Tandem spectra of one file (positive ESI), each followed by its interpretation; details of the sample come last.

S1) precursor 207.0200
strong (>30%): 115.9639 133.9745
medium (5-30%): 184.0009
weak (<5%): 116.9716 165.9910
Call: No confident match or formula. It comes off at 10.1 min.

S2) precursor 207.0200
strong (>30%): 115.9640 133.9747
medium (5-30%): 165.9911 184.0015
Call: Unassigned. It comes off at 10.6 min.

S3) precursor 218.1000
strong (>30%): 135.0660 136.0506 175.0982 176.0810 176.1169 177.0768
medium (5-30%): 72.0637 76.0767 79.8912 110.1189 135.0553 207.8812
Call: Unknown. It comes off at 11.7 min.

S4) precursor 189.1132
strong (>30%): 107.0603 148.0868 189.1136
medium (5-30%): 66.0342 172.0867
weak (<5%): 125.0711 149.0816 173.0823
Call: The ion is C10H13N4+. May be an in-source fragment. It comes off at 11.8 min.
Peaks:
- m/z 66.0342 C4H4N+
- m/z 107.0603 C6H7N2+ (loss of C4H6N2)
- m/z 148.0868 C8H10N3+ (loss of C2H3N)
- m/z 149.0816 C7H9N4+ (loss of C3H4)
- m/z 172.0867 C10H10N3+ (loss of NH3)
- m/z 173.0823 C9H9N4+ (loss of CH4)
- m/z 189.1136 C10H13N4+ precursor

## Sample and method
Organism: Homo sapiens
Mass spectrometer: Q Exactive
Method: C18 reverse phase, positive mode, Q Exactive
Treatment: sleep restriction/sleep loss
Extract: ethanol-water (9:1)
Material: stool
Time: visit 2
Study: ONR Primary - Stool
